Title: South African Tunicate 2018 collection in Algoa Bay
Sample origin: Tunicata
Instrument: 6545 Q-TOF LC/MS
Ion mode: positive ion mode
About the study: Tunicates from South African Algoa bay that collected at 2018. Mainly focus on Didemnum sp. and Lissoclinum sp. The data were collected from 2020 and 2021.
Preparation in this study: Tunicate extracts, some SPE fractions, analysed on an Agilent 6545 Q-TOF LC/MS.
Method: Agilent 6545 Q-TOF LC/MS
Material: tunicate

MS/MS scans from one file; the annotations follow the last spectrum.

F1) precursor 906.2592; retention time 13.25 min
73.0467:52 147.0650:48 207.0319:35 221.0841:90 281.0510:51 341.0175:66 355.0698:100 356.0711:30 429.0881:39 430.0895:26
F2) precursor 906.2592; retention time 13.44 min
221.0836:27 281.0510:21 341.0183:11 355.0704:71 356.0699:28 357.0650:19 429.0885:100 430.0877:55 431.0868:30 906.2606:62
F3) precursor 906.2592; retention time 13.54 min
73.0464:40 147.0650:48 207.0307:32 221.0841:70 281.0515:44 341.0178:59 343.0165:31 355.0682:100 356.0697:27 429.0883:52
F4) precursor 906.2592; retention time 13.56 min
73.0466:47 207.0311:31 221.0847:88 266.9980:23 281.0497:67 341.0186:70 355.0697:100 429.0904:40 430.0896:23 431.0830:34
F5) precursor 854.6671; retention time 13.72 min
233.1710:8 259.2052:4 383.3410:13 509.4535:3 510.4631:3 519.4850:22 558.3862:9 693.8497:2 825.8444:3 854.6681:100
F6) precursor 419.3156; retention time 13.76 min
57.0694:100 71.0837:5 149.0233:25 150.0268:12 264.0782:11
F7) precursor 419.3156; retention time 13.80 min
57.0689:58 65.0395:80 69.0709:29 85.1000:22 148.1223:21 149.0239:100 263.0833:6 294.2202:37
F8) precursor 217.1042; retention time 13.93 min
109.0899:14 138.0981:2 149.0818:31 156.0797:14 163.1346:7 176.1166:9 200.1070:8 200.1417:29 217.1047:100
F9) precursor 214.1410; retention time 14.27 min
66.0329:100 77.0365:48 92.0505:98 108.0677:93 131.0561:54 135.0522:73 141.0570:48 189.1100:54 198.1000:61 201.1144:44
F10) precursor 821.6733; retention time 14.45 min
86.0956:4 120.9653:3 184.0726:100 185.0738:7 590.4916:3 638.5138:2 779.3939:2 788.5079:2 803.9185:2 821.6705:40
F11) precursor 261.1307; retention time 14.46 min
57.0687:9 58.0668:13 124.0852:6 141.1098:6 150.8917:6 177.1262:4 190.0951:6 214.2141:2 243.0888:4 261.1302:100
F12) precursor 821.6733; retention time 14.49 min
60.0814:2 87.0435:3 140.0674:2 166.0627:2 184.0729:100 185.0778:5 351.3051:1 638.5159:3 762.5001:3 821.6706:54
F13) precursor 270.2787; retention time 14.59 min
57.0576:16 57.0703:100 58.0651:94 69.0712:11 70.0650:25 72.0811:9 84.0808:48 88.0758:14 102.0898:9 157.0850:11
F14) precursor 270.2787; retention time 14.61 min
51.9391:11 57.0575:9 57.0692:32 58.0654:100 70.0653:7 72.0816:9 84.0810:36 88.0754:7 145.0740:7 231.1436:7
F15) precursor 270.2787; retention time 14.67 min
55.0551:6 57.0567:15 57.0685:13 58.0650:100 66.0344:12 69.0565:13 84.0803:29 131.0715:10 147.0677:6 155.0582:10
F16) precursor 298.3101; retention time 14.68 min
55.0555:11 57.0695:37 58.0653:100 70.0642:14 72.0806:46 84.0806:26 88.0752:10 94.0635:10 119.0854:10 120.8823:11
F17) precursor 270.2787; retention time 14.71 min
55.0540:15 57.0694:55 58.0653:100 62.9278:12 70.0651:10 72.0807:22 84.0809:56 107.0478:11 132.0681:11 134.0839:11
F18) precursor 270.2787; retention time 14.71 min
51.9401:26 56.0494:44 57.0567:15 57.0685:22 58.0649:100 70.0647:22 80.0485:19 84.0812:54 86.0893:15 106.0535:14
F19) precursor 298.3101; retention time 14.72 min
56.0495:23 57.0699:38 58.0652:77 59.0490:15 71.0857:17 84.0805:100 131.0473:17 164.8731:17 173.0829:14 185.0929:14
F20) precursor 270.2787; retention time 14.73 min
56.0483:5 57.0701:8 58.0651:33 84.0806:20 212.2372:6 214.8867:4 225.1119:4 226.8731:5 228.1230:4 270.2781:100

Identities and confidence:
F1 (906.2592): Not annotated.
F2 (906.2592): No annotation.
F3 (906.2592): Not annotated.
F4 (906.2592): Unknown.
F5 (854.6671): Unknown.
F6 (419.3156): C26H43O4+; most likely C26H42O4 as [M+H]+. No structure assigned. Class: Benzene and substituted derivatives.
Annotated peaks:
  149.0233 C8H5O3+
  57.0694 C4H9+
Ranked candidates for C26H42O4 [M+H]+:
  Diisononyl phthalate, CC(C)CCCCCCOC(=O)c1ccccc1C(=O)OCCCCCCC(C)C (0.29)
  Bis(3,5,5-trimethylhexyl) phthalate, CC(CCOC(=O)c1ccccc1C(=O)OCCC(C)CC(C)(C)C)CC(C)(C)C (0.13)
  CC(C)CCCCCCCCOC(=O)c1ccccc1C(=O)OCCCCC(C)C (0.08)
  Dinonyl phthalate, CCCCCCCCCOC(=O)c1ccccc1C(=O)OCCCCCCCCC (0.06)
  CC(C)CCCCCCCOC(=O)c1ccccc1C(=O)OCCCCCC(C)C (0.05)
  other (0.39)
F7 (419.3156): C26H43O4+; most likely C26H42O4 as [M+H]+. No structure assigned.
Annotated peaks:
  294.2202 C18H30O3+•
  149.0239 C8H5O3+
  65.0395 C5H5+
  57.0689 C4H9+
Ranked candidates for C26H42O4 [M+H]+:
  Diisononyl phthalate, CC(C)CCCCCCOC(=O)c1ccccc1C(=O)OCCCCCCC(C)C (0.26)
  Octyl decyl phthalate, CCCCCCCCCCOC(=O)c1ccccc1C(=O)OCCCCCCCC (0.09)
  Dinonyl phthalate, CCCCCCCCCOC(=O)c1ccccc1C(=O)OCCCCCCCCC (0.06)
  bis(4,5,5-trimethylhexyl) benzene-1,2-dicarboxylate, CC(CCCOC(=O)c1ccccc1C(=O)OCCCC(C)C(C)(C)C)C(C)(C)C (0.03)
  other (0.56)
F8 (217.1042): No annotation.
F9 (214.1410): Unknown.
F10 (821.6733): Composition C45H94N2O8P+; not identified further.
Annotated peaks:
  821.6705 precursor
  184.0726 C5H15NO4P+
F11 (261.1307): No annotation.
F12 (821.6733): Composition C45H94N2O8P+; not identified further. Estimated probability 0.98.
Annotated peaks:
  821.6706 precursor
  184.0729 C5H15NO4P+
F13 (270.2787): Composition C17H36NO+; not identified further.
Annotated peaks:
  88.0758 C4H10NO+
  84.0808 C5H10N+
  72.0811 C4H10N+
  70.0650 C4H8N+
  58.0651 C3H8N+
  57.0703 C4H9+
F14 (270.2787): Composition C17H36NO+; not identified further.
Annotated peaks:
  88.0754 C4H10NO+
  84.0810 C5H10N+
  72.0816 C4H10N+
  70.0653 C4H8N+
  58.0654 C3H8N+
  57.0692 C4H9+
F15 (270.2787): Composition C17H36NO+; not identified further.
Annotated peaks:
  84.0803 C5H10N+
  58.0650 C3H8N+
  55.0551 C4H7+
F16 (298.3101): Composition C19H40NO+; not identified further.
Annotated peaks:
  88.0752 C4H10NO+
  84.0806 C5H10N+
  72.0806 C4H10N+
  70.0642 C4H8N+
  58.0653 C3H8N+
  57.0695 C4H9+
Ranked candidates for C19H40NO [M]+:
  dimethyl-(oxiran-2-ylmethyl)-tetradecylazanium, CCCCCCCCCCCCCC[N+](C)(C)CC1CO1 (0.13)
  other (0.87)
F17 (270.2787): Composition C17H36NO+; not identified further. Estimated probability 1.00.
Annotated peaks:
  84.0809 C5H10N+
  72.0807 C4H10N+
  70.0651 C4H8N+
  58.0653 C3H8N+
  57.0694 C4H9+
  55.0540 C4H7+
F18 (270.2787): Composition C17H36NO+; not identified further. Estimated probability 1.00.
Annotated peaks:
  84.0812 C5H10N+
  70.0647 C4H8N+
  58.0649 C3H8N+
  56.0494 C3H6N+
F19 (298.3101): Composition C19H40NO+; not identified further.
Annotated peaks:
  84.0805 C5H10N+
  71.0857 C5H11+
  59.0490 C3H7O+
  58.0652 C3H8N+
  57.0699 C4H9+
  56.0495 C3H6N+
F20 (270.2787): Composition C17H36NO+; not identified further.
Annotated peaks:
  270.2781 precursor
  212.2372 C14H30N+
  84.0806 C5H10N+
  58.0651 C3H8N+
  57.0701 C4H9+
